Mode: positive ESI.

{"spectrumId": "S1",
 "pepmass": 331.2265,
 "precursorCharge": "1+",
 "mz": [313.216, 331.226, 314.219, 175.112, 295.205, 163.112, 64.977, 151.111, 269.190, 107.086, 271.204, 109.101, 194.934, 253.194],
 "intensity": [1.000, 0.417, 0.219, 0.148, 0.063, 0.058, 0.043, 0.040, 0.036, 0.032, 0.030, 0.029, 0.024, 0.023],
 "label": ["C21H29O2+ (loss of H2O)", "precursor", "", "C12H15O+", "C21H27O+ (loss of 2 H2O)", "C11H15O+", "", "C10H15O+", "", "", "", "", "", ""]}
Ion C21H31O3+, likely [M+H]+ of C21H30O3; structure open. It comes off at 4.6 min.
Ranked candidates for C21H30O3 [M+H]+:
  7-Ketopregnenolone, CC(=O)C1CCC2C3C(=O)C=C4CC(O)CCC4(C)C3CCC12C 0.06
  3alpha-hydroxy-7-ene-6,20-dione, CC(=O)C1CCC2C3=CC(=O)C4CC(O)CCC4(C)C3CCC12C 0.04
  CC(=O)C1CCC2C3=CC=C4CC(O)(O)CCC4(C)C3CCC12C 0.03
  other 0.87

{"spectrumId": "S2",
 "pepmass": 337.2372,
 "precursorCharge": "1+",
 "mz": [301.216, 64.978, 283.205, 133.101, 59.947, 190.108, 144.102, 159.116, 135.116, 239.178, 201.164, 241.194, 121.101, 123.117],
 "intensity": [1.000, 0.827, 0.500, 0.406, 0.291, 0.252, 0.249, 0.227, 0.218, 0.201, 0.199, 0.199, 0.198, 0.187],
 "label": ["C20H29O2+ (loss of 2 H2O)", "", "C20H27O+ (loss of 3 H2O)", "C10H13+", "", "", "", "C12H15+", "C10H15+", "C18H23+ (loss of C2H10O4)", "C15H21+", "C18H25+ (loss of C2H8O4)", "C9H13+", "C9H15+"]}
Ion formula C20H33O4+; adduct and structure open. It comes off at 4.3 min.

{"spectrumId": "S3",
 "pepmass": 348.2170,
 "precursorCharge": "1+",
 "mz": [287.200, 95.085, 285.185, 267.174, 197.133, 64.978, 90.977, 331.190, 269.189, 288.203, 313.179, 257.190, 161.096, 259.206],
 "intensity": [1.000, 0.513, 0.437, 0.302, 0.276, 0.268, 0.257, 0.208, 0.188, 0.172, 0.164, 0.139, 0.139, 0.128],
 "label": ["C19H27O2+ (loss of CH3NO2)", "C7H11+", "C19H25O2+ (loss of CH5NO2)", "C19H23O+ (loss of CH7NO3)", "C15H17+", "", "", "C20H27O4+ (loss of NH3)", "C19H25O+ (loss of CH5NO3)", "", "C20H25O3+ (loss of H2O + NH3)", "C18H25O+ (loss of C2H5NO3)", "C11H13O+", "C18H27O+ (loss of C2H3NO3)"]}
Ion C20H30NO4+, likely [M+NH4]+ of C20H26O4; structure open. It comes off at 4.8 min.

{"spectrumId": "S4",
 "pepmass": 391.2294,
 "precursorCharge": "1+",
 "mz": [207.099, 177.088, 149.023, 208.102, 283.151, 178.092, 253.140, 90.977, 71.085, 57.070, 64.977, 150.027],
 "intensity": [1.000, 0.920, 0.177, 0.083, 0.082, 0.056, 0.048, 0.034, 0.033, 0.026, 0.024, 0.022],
 "label": ["C8H11N6O+", "C7H9N6+", "", "", "", "", "C9H21N2O6+", "", "", "", "", ""]}
C15H30N6O6, seen as [M+H]+. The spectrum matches Hexa(methoxymethyl)melamine, C(OC)N(COC)c1nc(N(COC)COC)nc(N(COC)COC)n1 (MSI level 2). It comes off at 4.4 min.

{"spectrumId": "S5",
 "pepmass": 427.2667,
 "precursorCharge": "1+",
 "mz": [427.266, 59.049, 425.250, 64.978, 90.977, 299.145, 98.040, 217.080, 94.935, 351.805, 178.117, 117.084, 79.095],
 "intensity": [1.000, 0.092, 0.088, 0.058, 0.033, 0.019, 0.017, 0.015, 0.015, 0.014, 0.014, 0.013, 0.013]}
No confident match or formula. It comes off at 4.5 min.

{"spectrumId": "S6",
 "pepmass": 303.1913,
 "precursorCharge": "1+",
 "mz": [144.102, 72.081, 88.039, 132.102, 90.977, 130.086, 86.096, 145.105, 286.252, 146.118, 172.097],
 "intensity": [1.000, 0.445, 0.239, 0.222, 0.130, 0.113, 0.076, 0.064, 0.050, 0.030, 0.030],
 "label": ["C7H14NO2+", "C4H10N+", "", "C6H14NO2+", "", "C6H12NO2+", "C5H12N+", "", "", "C7H16NO2+", ""]}
Level 3: related to the [M+H]+ ion of H-Leu-Ile-OH, CCC(C)C(NC(=O)C(N)CC(C)C)C(=O)O, with +C2H2O2 (+58.0055 Da). Ion C14H27N2O5+, neutral C14H26N2O5. The link is tentative. It comes off at 4.5 min.

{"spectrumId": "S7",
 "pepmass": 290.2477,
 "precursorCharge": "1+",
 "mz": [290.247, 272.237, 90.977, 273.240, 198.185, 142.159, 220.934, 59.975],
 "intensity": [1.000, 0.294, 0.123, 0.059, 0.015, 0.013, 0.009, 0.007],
 "label": ["precursor", "C19H30N+ (loss of H2O)", "", "", "C12H24NO+ (loss of C7H8)", "C9H20N+", "", ""]}
Ion formula C19H32NO+; adduct and structure open. It comes off at 4.6 min.

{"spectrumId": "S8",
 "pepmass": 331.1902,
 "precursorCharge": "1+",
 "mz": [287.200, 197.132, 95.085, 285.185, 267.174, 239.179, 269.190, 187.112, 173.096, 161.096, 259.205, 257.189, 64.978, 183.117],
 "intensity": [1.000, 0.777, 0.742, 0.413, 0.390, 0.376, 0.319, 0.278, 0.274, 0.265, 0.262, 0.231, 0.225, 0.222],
 "label": ["C19H27O2+ (loss of CO2)", "C15H17+", "C7H11+", "C19H25O2+ (loss of CH2O2)", "C19H23O+ (loss of CH2O2 + H2O)", "C18H23+ (loss of C2H4O4)", "C19H25O+ (loss of CH2O3)", "C13H15O+", "C12H13O+", "C11H13O+", "C18H27O+ (loss of C2O3)", "C18H25O+ (loss of C2H2O3)", "", "C14H15+"]}
Ion formula C20H27O4+; adduct and structure open. May be an in-source fragment of S3. It comes off at 4.8 min.

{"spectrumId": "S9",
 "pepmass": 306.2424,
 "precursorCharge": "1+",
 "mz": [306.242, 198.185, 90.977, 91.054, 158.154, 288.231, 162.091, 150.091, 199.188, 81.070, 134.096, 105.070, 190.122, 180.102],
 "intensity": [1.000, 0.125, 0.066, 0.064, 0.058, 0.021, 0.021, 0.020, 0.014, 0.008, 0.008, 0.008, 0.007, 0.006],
 "label": ["precursor", "C12H24NO+", "", "C7H7+", "C9H20NO+", "C19H30NO+ (loss of H2O)", "C10H12NO+", "C9H12NO+", "", "C6H9+", "C9H12N+", "C8H9+", "C12H16NO+", "C10H14NO2+"]}
Ion formula C19H32NO2+; adduct and structure open. It comes off at 4.5 min.

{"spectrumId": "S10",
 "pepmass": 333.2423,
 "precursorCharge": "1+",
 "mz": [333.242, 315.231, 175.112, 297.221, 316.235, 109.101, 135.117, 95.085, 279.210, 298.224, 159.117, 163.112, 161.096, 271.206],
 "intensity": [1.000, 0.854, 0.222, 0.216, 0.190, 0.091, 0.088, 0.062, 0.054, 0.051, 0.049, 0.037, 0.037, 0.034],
 "label": ["precursor", "C21H31O2+ (loss of H2O)", "C12H15O+", "C21H29O+ (loss of 2 H2O)", "", "C8H13+", "C10H15+", "C7H11+", "C21H27+ (loss of 3 H2O)", "", "C12H15+", "C11H15O+", "", "C19H27O+ (loss of C2H6O2)"]}
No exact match. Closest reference: 9-acetyl-17-hydroxy-10,14-dimethyl-20-oxahexacyclo[11.9.0.0<2,10>.0<4,9>.0<14, 19>.0<19,21>]docosane, CC(=O)C12CCCCC1CC1C3CC4OC45CC(O)CCC5(C)C3CCC12C ([M+H]+ 387.2894), shifted by -54.0470 (-C4H6). So [M+H]+ of C21H32O3. The scaffold is a hypothesis. It comes off at 4.3 min.

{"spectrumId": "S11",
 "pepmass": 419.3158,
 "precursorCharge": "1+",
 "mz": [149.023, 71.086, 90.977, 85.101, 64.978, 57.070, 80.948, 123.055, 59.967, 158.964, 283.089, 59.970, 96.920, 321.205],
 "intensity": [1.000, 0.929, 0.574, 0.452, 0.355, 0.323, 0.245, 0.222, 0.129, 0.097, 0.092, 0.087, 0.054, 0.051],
 "label": ["C8H5O3+", "C5H11+", "", "C6H13+", "", "C4H9+", "", "", "", "", "", "", "", "C19H29O4+ (loss of C7H14)"]}
Ion C26H43O4+, likely [M+H]+ of C26H42O4; structure open. It comes off at 4.3 min.
Ranked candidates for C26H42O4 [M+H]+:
  Maxacalcitol, C=C1C(=CC=C2CCCC3(C)C2CCC3C(C)OCCC(C)(C)O)CC(O)CC1O 0.33
  Diisononyl phthalate, CC(C)CCCCCCOC(=O)c1ccccc1C(=O)OCCCCCCC(C)C 0.11
  Octyl decyl phthalate, CCCCCCCCCCOC(=O)c1ccccc1C(=O)OCCCCCCCC 0.05
  other 0.51

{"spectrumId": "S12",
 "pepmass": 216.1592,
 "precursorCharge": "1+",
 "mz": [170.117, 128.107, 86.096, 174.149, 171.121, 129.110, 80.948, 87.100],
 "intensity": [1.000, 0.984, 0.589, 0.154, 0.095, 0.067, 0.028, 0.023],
 "label": ["C9H16NO2+ (loss of C2H6O)", "C7H14NO+ (loss of C4H8O2)", "C5H12N+", "C9H20NO2+ (loss of C2H2O)", "", "", "", ""]}
Ethyl 3-(N-butylacetamido)propionate, CCCCN(CCC(=O)OCC)C(C)=O; C11H21NO3, [M+H]+. No standard was run. It comes off at 4.4 min.
Ranked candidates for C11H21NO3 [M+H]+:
  Ethyl 3-(N-butylacetamido)propionate, CCCCN(CCC(=O)OCC)C(C)=O 0.96
  other 0.04

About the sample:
The study covers: Aspergillus, Cladosporium
Instrument: Q Exactive Plus
Preparation in this study: Fungal cultures extracted with chloroform:methanol; LC-MS/MS on a Q Exactive Plus.
Method: Q Exactive Plus
Extract: chloroform:methanol
Data set: Molecular Networking of coculture Aspergillus spp. NCA257, NCA276 and Cladosporium sp. NCA273
Keywords: metabolomics
